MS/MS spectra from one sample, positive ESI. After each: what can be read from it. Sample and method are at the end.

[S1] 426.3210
57.0342: 2.72
57.0706: 2.23
60.0815: 11.87 (C3H10N+)
69.0705: 2.40
81.0704: 2.21
85.0289: 100.00 (C4H5O2+)
86.0968: 6.02 (C5H12N+)
95.0859: 2.06
124.9999: 3.24
144.1019: 2.50
184.0732: 15.32
367.2842: 2.41
Annotation: [M+H]+ of CAR 17:2;O, C24H43NO5 (rule-based lipid annotation). tR 404 s.

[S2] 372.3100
55.0550: 4.12 (C4H7+)
57.0707: 15.16 (C4H9+)
67.0548: 5.62 (C5H7+)
69.0704: 4.68 (C5H9+)
71.0862: 8.23 (C5H11+)
81.0703: 5.35 (C6H9+)
83.0859: 3.85
85.1017: 3.80
86.0969: 12.12 (C5H12N+)
95.0860: 7.54 (C7H11+)
104.1072: 2.03
125.0000: 6.18
184.0733: 27.59
283.2628: 100.00 (C18H35O2+ loss of C3H7NO2)
356.2142: 3.35
Annotation: The ion is C21H42NO4+. Confidence 0.98. tR 404 s.

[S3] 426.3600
55.0550: 2.01
57.0342: 2.39
60.0815: 11.93 (C3H10N+)
69.0705: 2.34
85.0289: 100.00 (C4H5O2+)
86.0969: 5.53 (C5H12N+)
125.0000: 2.68
144.1019: 2.84
184.0733: 13.98
367.2840: 2.10
426.3576: 57.42 (C25H48NO4+ (precursor))
Annotation: The ion is C25H48NO4+. Class: Fatty Acyls. Confidence 1.00. tR 404 s.

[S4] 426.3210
55.0549: 2.26
57.0342: 2.66
57.0706: 2.78
60.0815: 11.88 (C3H10N+)
67.0548: 2.61
69.0705: 3.17
81.0704: 2.57
85.0289: 100.00 (C4H5O2+)
86.0968: 12.83 (C5H12N+)
104.1074: 2.04
124.9998: 7.29
137.0457: 3.71
144.1018: 2.46
184.0732: 26.88
367.2836: 3.33
Annotation: Level 3: CAR 17:2;O | C24H43NO5 | [M+H]+. tR 405 s.

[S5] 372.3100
55.0551: 7.31 (C4H7+)
57.0707: 14.86 (C4H9+)
67.0549: 7.21 (C5H7+)
69.0706: 5.43 (C5H9+)
71.0862: 7.48 (C5H11+)
79.0547: 5.27 (C6H7+)
81.0704: 9.21 (C6H9+)
83.0858: 5.44 (C6H11+)
86.0971: 10.36 (C5H12N+)
95.0859: 10.74 (C7H11+)
104.1073: 2.87
109.1014: 2.60
121.1015: 2.85
125.0001: 6.63
184.0730: 27.29
283.2628: 100.00 (C18H35O2+ loss of C3H7NO2)
305.2115: 3.34
323.2211: 3.05
Annotation: The ion is C21H42NO4+. Confidence 0.98. tR 405 s.

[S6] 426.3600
55.0550: 3.13
57.0343: 2.46
57.0706: 4.16 (C4H9+)
60.0815: 15.59 (C3H10N+)
67.0549: 4.25 (C5H7+)
69.0705: 3.37
71.0736: 2.42
81.0704: 3.33
85.0289: 100.00 (C4H5O2+)
86.0969: 21.96 (C5H12N+)
95.0859: 3.70
98.9845: 2.35
104.1073: 3.56
124.9999: 11.13
137.0459: 6.16
144.1015: 3.11
184.0733: 53.56
426.3575: 58.35 (C25H48NO4+ (precursor))
Annotation: Level 3: CAR 18:1 | C25H47NO4 | [M+H]+. Double-bond position and branching are not determined. tR 405 s.

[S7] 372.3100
55.0550: 30.74 (C4H7+)
57.0706: 37.74 (C4H9+)
67.0548: 45.46 (C5H7+)
69.0705: 50.39 (C5H9+)
81.0704: 58.74 (C6H9+)
83.0860: 44.31 (C6H11+)
85.1016: 50.39 (C6H13+)
93.0702: 16.89 (C7H9+)
95.0859: 57.42 (C7H11+)
97.1016: 41.04 (C7H13+)
109.1014: 21.50 (C8H13+)
111.1170: 16.50 (C8H15+)
113.0963: 33.03 (C7H13O+)
184.0731: 20.47
263.2365: 20.92 (C18H31O+)
283.2623: 15.52 (C18H35O2+ loss of C3H7NO2)
299.2579: 59.86 (C18H35O3+ loss of C3H7NO)
355.2840: 100.00 (C21H39O4+ loss of NH3)
Annotation: The ion is C21H42NO4+. Confidence 1.00. tR 425 s.

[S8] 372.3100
55.0550: 25.32 (C4H7+)
57.0706: 35.06 (C4H9+)
67.0549: 32.25 (C5H7+)
69.0705: 47.05 (C5H9+)
71.0862: 10.68 (C5H11+)
81.0704: 48.02 (C6H9+)
83.0860: 40.60 (C6H11+)
85.1017: 44.80 (C6H13+)
93.0703: 11.24 (C7H9+)
95.0859: 50.63 (C7H11+)
97.1015: 38.84 (C7H13+)
109.1014: 19.13 (C8H13+)
111.1171: 13.44 (C8H15+)
113.0964: 28.96 (C7H13O+)
135.1169: 10.71 (C10H15+)
263.2364: 11.90 (C18H31O+)
299.2579: 47.63 (C18H35O3+ loss of C3H7NO)
355.2841: 100.00 (C21H39O4+ loss of NH3)
Annotation: The ion is C21H42NO4+. Confidence 1.00. tR 428 s.

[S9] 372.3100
55.0550: 35.28 (C4H7+)
57.0706: 39.40 (C4H9+)
67.0548: 45.95 (C5H7+)
69.0705: 62.94 (C5H9+)
71.0862: 19.80 (C5H11+)
81.0704: 74.85 (C6H9+)
83.0860: 46.92 (C6H11+)
85.1017: 39.60 (C6H13+)
93.0703: 24.15 (C7H9+)
95.0860: 77.98 (C7H11+)
97.1016: 43.97 (C7H13+)
109.1014: 35.28 (C8H13+)
113.0963: 17.88 (C7H13O+)
184.0731: 20.47
245.2256: 22.47 (C18H29+)
263.2371: 36.65 (C18H31O+)
299.2584: 47.73 (C18H35O3+ loss of C3H7NO)
355.2843: 100.00 (C21H39O4+ loss of NH3)
Annotation: The ion is C21H42NO4+. Confidence 1.00. tR 429 s.

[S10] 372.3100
55.0550: 31.96 (C4H7+)
67.0548: 76.22 (C5H7+)
69.0705: 44.75 (C5H9+)
79.0548: 25.49 (C6H7+)
81.0703: 96.29 (C6H9+)
83.0860: 40.21 (C6H11+)
86.0969: 42.24
93.0702: 30.13 (C7H9+)
95.0859: 100.00 (C7H11+)
97.1016: 27.15 (C7H13+)
109.1015: 45.95 (C8H13+)
121.1012: 25.27 (C9H13+)
133.1011: 27.73 (C10H13+)
184.0731: 31.15
245.0692: 39.67
245.2261: 64.84 (C18H29+)
263.2367: 77.05 (C18H31O+)
355.2839: 74.56 (C21H39O4+ loss of NH3)
Annotation: Level 4: C21H42NO4+. tR 436 s.

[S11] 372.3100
55.0550: 27.95 (C4H7+)
57.0706: 28.88 (C4H9+)
67.0548: 80.47 (C5H7+)
69.0705: 52.25 (C5H9+)
79.0547: 24.22 (C6H7+)
81.0704: 100.00 (C6H9+)
83.0860: 40.80 (C6H11+)
86.0968: 28.76
91.0546: 26.68 (C7H7+)
93.0703: 27.42 (C7H9+)
95.0859: 98.54 (C7H11+)
97.1014: 27.71 (C7H13+)
107.0858: 28.15 (C8H11+)
109.1014: 49.17 (C8H13+)
245.2262: 65.82 (C18H29+)
263.2366: 83.25 (C18H31O+)
337.2731: 28.49 (C21H37O3+ loss of H2O + NH3)
355.2838: 94.24 (C21H39O4+ loss of NH3)
Annotation: The ion is C21H42NO4+. Confidence 1.00. tR 437 s.

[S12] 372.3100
55.0549: 33.72 (C4H7+)
57.0707: 37.60 (C4H9+)
67.0549: 91.26 (C5H7+)
69.0705: 51.86 (C5H9+)
81.0704: 91.21 (C6H9+)
83.0861: 33.57 (C6H11+)
86.0969: 34.42
88.0398: 33.96
93.0701: 31.59 (C7H9+)
95.0859: 100.00 (C7H11+)
109.1014: 47.29 (C8H13+)
121.1016: 25.61 (C9H13+)
134.0449: 89.60
184.0732: 30.71
245.2264: 54.49 (C18H29+)
263.2368: 80.57 (C18H31O+)
283.2634: 36.38 (C18H35O2+ loss of C3H7NO2)
355.2837: 74.61 (C21H39O4+ loss of NH3)
Annotation: Precursor ion composition C21H42NO4+; no structure assigned. tR 438 s.

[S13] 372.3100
55.0550: 40.97 (C4H7+)
57.0707: 40.77 (C4H9+)
67.0549: 60.45 (C5H7+)
69.0705: 83.35 (C5H9+)
79.0549: 27.95 (C6H7+)
81.0704: 100.00 (C6H9+)
83.0861: 52.34 (C6H11+)
86.0970: 65.53 (C5H12N+)
93.0704: 39.33 (C7H9+)
95.0858: 95.31 (C7H11+)
97.1015: 38.04 (C7H13+)
107.0859: 26.54 (C8H11+)
109.1014: 36.13 (C8H13+)
133.1012: 26.59 (C10H13+)
184.0733: 72.22
245.2267: 41.41 (C18H29+)
263.2367: 74.95 (C18H31O+)
283.2623: 60.25 (C18H35O2+ loss of C3H7NO2)
Annotation: Formula only (level 4): C19H38O4, [M+CH3CN+H]+. tR 449 s.

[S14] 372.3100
55.0550: 40.80 (C4H7+)
57.0707: 32.57 (C4H9+)
67.0547: 56.40 (C5H7+)
69.0704: 74.41 (C5H9+)
71.0863: 34.38 (C5H11+)
81.0703: 95.21 (C6H9+)
83.0860: 61.08 (C6H11+)
86.0968: 67.53 (C5H12N+)
93.0705: 40.11 (C7H9+)
95.0858: 60.74 (C7H11+)
97.1017: 35.13 (C7H13+)
107.0859: 29.03 (C8H11+)
109.1015: 30.40 (C8H13+)
133.1015: 32.25 (C10H13+)
184.0730: 62.50
245.2263: 65.67 (C18H29+)
263.2364: 100.00 (C18H31O+)
283.2638: 37.40 (C18H35O2+ loss of C3H7NO2)
Annotation: Level 4: C19H38O4 | [M+CH3CN+H]+. tR 456 s.

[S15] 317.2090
67.0549: 53.70 (C5H7+)
79.0548: 30.74 (C6H7+)
81.0705: 50.66 (C6H9+)
91.0546: 100.00 (C7H7+)
93.0702: 35.42 (C7H9+)
95.0858: 37.59 (C7H11+)
105.0701: 67.70 (C8H9+)
117.0700: 49.81 (C9H9+)
119.0856: 54.68 (C9H11+)
129.0697: 38.58 (C10H9+)
131.0855: 70.13 (C10H11+)
133.1014: 30.69 (C10H13+)
141.0698: 32.87 (C11H9+)
145.1010: 46.58 (C11H13+)
169.1011: 36.21 (C13H13+)
183.1170: 33.66 (C14H15+)
267.2097: 45.25
285.2208: 71.49
Annotation: Tentative composition C20H29O3+. Confidence 0.81. tR 462 s.

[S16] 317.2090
67.0548: 46.97 (C5H7+)
79.0548: 34.06 (C6H7+)
81.0704: 44.36 (C6H9+)
91.0546: 100.00 (C7H7+)
93.0704: 32.38 (C7H9+)
95.0860: 39.18 (C7H11+)
105.0702: 64.76 (C8H9+)
117.0701: 57.75 (C9H9+)
119.0856: 46.27 (C9H11+)
129.0699: 37.62 (C10H9+)
131.0856: 61.24 (C10H11+)
133.1010: 25.79 (C10H13+)
141.0700: 31.47 (C11H9+)
145.1011: 49.21 (C11H13+)
159.1171: 26.20 (C12H15+)
169.1010: 47.14 (C13H13+)
267.2113: 31.07
285.2208: 60.66
Annotation: Tentative composition C20H29O3+. Confidence 0.81. tR 463 s.

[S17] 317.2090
55.0551: 25.24 (C4H7+)
67.0549: 63.91 (C5H7+)
69.0705: 30.84 (C5H9+)
79.0548: 41.33 (C6H7+)
81.0705: 50.52 (C6H9+)
91.0547: 92.02 (C7H7+)
93.0703: 44.09 (C7H9+)
95.0858: 31.70 (C7H11+)
105.0701: 100.00 (C8H9+)
117.0702: 44.23 (C9H9+)
119.0856: 50.95 (C9H11+)
129.0701: 35.83 (C10H9+)
131.0853: 47.25 (C10H11+)
133.1017: 25.28 (C10H13+)
145.1011: 47.91 (C11H13+)
169.1016: 25.76 (C13H13+)
267.2109: 25.81
285.2207: 50.43
Annotation: Tentative composition C20H29O3+. Confidence 0.59. tR 464 s.

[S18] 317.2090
55.0549: 34.98 (C4H7+)
67.0549: 66.11 (C5H7+)
79.0547: 38.93 (C6H7+)
81.0705: 71.09 (C6H9+)
91.0546: 100.00 (C7H7+)
93.0703: 42.25 (C7H9+)
95.0858: 29.73 (C7H11+)
105.0702: 84.12 (C8H9+)
117.0702: 49.89 (C9H9+)
119.0856: 51.34 (C9H11+)
129.0697: 42.25 (C10H9+)
131.0858: 77.07 (C10H11+)
145.1013: 55.65 (C11H13+)
157.1012: 24.09 (C12H13+)
183.1166: 33.31 (C14H15+)
201.1272: 24.93 (C14H17O+)
267.2103: 24.29
285.2212: 53.64
Annotation: Tentative composition C20H29O3+. Confidence 0.81. tR 468 s.

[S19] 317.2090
67.0549: 48.63 (C5H7+)
69.0705: 26.81 (C5H9+)
79.0549: 31.67 (C6H7+)
81.0704: 47.33 (C6H9+)
91.0547: 100.00 (C7H7+)
93.0702: 34.41 (C7H9+)
95.0860: 29.12 (C7H11+)
105.0702: 86.52 (C8H9+)
117.0700: 39.61 (C9H9+)
119.0856: 47.16 (C9H11+)
129.0699: 30.64 (C10H9+)
131.0856: 63.82 (C10H11+)
133.1018: 27.38 (C10H13+)
145.1011: 46.35 (C11H13+)
159.1167: 24.22 (C12H15+)
183.1167: 24.93 (C14H15+)
267.2107: 30.22
285.2208: 57.45
Annotation: Tentative composition C20H29O3+. Confidence 0.81. tR 469 s.

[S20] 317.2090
67.0549: 41.07 (C5H7+)
69.0704: 21.92 (C5H9+)
79.0548: 25.06 (C6H7+)
81.0704: 35.34 (C6H9+)
91.0546: 100.00 (C7H7+)
93.0703: 28.28 (C7H9+)
95.0858: 26.94 (C7H11+)
105.0701: 63.00 (C8H9+)
117.0700: 37.02 (C9H9+)
119.0856: 38.42 (C9H11+)
129.0701: 20.49 (C10H9+)
131.0855: 45.26 (C10H11+)
133.1012: 23.14 (C10H13+)
141.0697: 18.43 (C11H9+)
145.1011: 40.99 (C11H13+)
183.1168: 25.02 (C14H15+)
267.2106: 40.08
285.2209: 50.08
Annotation: Tentative composition C20H29O3+. Confidence 0.81. tR 470 s.

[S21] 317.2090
67.0549: 46.28 (C5H7+)
69.0704: 20.00 (C5H9+)
79.0548: 26.88 (C6H7+)
81.0703: 43.21 (C6H9+)
91.0546: 100.00 (C7H7+)
93.0702: 25.06 (C7H9+)
95.0858: 30.53 (C7H11+)
105.0702: 72.42 (C8H9+)
117.0701: 38.40 (C9H9+)
119.0857: 49.81 (C9H11+)
129.0697: 23.64 (C10H9+)
131.0856: 52.48 (C10H11+)
133.1013: 29.93 (C10H13+)
141.0699: 22.27 (C11H9+)
145.1012: 35.74 (C11H13+)
183.1167: 24.20 (C14H15+)
267.2103: 38.25
285.2206: 54.50
Annotation: Tentative composition C20H29O3+. Confidence 0.81. tR 472 s.

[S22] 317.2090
67.0548: 23.58 (C5H7+)
69.0705: 22.01 (C5H9+)
79.0547: 20.21 (C6H7+)
81.0704: 31.13 (C6H9+)
91.0546: 100.00 (C7H7+)
93.0703: 27.00 (C7H9+)
95.0860: 34.82 (C7H11+)
105.0702: 59.44 (C8H9+)
117.0701: 26.68 (C9H9+)
119.0855: 40.37 (C9H11+)
129.0703: 17.80 (C10H9+)
131.0854: 34.44 (C10H11+)
133.1009: 22.64 (C10H13+)
145.1009: 27.16 (C11H13+)
175.1479: 17.45 (C13H19+)
183.1171: 20.94 (C14H15+)
267.2106: 33.29
285.2209: 42.29
Annotation: Tentative composition C20H29O3+. Confidence 0.81. tR 473 s.

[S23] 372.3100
57.0706: 18.64 (C4H9+)
60.0451: 48.24 (C2H6NO+)
67.0549: 14.38 (C5H7+)
69.0704: 8.48
71.0862: 9.63 (C5H11+)
81.0704: 16.96 (C6H9+)
83.0859: 6.79
85.1015: 7.08 (C6H13+)
86.0968: 8.05
88.0398: 19.31 (C3H6NO2+)
93.0702: 6.74
95.0861: 15.64 (C7H11+)
106.0501: 100.00 (C3H8NO3+)
109.1016: 7.48 (C8H13+)
184.0732: 15.71
283.2632: 17.44
331.2228: 7.15
356.2111: 8.20
Annotation: Formula C21H41NO4, ion [M+H]+. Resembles Ser-C18:0 (CCCCCCCCCCCCCCCCCC(=O)NC(CO)C(=O)O) but not peak for peak; possibly an isomer. Chain isomers are possible. tR 477 s.

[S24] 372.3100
55.0550: 7.69
57.0706: 17.44 (C4H9+)
60.0451: 63.09 (C2H6NO+)
67.0549: 10.28 (C5H7+)
69.0705: 10.16
71.0861: 9.16 (C5H11+)
81.0704: 17.20 (C6H9+)
85.1014: 4.10 (C6H13+)
86.0969: 10.33
88.0398: 21.06 (C3H6NO2+)
95.0860: 13.09 (C7H11+)
98.0969: 7.88
106.0502: 100.00 (C3H8NO3+)
116.1071: 3.89
134.1177: 7.64
184.0738: 14.31
283.2632: 19.47
356.2131: 3.63
Annotation: Tentative: Ser-C18:0 (C21H41NO4, [M+H]+), CCCCCCCCCCCCCCCCCC(=O)NC(CO)C(=O)O, or a close isomer. Branching and double-bond position are not determined by this spectrum. tR 478 s.

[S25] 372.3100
57.0706: 18.58 (C4H9+)
60.0450: 54.74 (C2H6NO+)
67.0549: 16.56 (C5H7+)
69.0705: 13.89
71.0862: 17.38 (C5H11+)
81.0704: 15.17 (C6H9+)
83.0860: 11.94
86.0968: 16.17
88.0398: 19.35 (C3H6NO2+)
95.0858: 23.57 (C7H11+)
97.1013: 6.75
98.0969: 6.64
106.0501: 100.00 (C3H8NO3+)
109.1014: 5.78 (C8H13+)
124.9999: 6.63
184.0732: 17.81
283.2631: 33.33
356.2132: 13.64
Annotation: Tentative: Ser-C18:0 (C21H41NO4, [M+H]+), C(CCCCCCCCCCCCCC)CCC(=O)NC(CO)C(=O)O, or a close isomer. Chain, branch and double-bond positions are not determined. tR 479 s.

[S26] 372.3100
55.0549: 9.34
57.0706: 27.51 (C4H9+)
60.0451: 54.10 (C2H6NO+)
67.0550: 16.80 (C5H7+)
69.0705: 17.87
71.0862: 18.68 (C5H11+)
73.0292: 6.79
81.0704: 22.25 (C6H9+)
86.0970: 20.97
88.0396: 21.06 (C3H6NO2+)
95.0860: 18.52 (C7H11+)
97.1015: 7.78
98.0966: 6.85
106.0501: 100.00 (C3H8NO3+)
184.0728: 35.96
283.2617: 36.77
344.1765: 6.98
356.2122: 8.70
Annotation: Level 3: C21H41NO4 | [M+H]+ | Ser-C18:0 or isomer | CCCCCCCCCCCCCCCCCC(=O)NC(CO)C(=O)O The spectrum does not place double bonds or branches. tR 480 s.

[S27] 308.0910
55.0551: 17.31 (C4H7+)
57.0707: 9.33
67.0549: 54.74 (C5H7+)
69.0705: 18.80
79.0546: 12.44 (C6H7+)
81.0704: 100.00
82.0737: 17.46
83.0860: 10.78
93.0703: 14.25
95.0859: 94.48
96.0892: 19.87
97.1016: 7.25
109.1014: 43.73
110.1047: 8.73
121.1015: 7.57
123.1170: 19.96
137.1325: 10.05
237.1076: 13.68
Annotation: Precursor ion composition C18H14NO4+; no structure assigned. tR 488 s.

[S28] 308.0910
55.0550: 14.45 (C4H7+)
67.0548: 57.13 (C5H7+)
68.0582: 8.70
69.0705: 18.08
79.0547: 11.40 (C6H7+)
81.0704: 100.00
82.0736: 17.14
83.0859: 10.36
93.0702: 11.87
95.0859: 99.37
96.0892: 21.57
107.0858: 8.00
109.1014: 48.27
110.1048: 10.32
121.1012: 7.12
123.1169: 23.21
137.1323: 10.60
151.1482: 7.89
Annotation: Level 4: C18H14NO4+. tR 490 s.

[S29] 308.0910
55.0550: 17.21 (C4H7+)
67.0549: 60.21 (C5H7+)
68.0582: 7.61
69.0705: 19.70
79.0548: 12.73 (C6H7+)
81.0704: 100.00
82.0737: 20.20
83.0860: 10.17
93.0703: 13.12
95.0859: 96.78
96.0892: 21.73
107.0858: 8.68
109.1014: 44.63
110.1048: 10.28
121.1012: 9.00
123.1169: 23.21
137.1324: 14.04
151.1479: 7.26
Annotation: Formula only (level 4): ion C18H14NO4+; adduct uncertain. tR 491 s.

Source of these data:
Source: Papio
Mass spectrometer: Q Exactive
Preparation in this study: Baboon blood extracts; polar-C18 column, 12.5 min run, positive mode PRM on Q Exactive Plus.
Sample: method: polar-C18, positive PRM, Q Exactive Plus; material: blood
Title: Massive UTEP BB Pos PRM 04192019
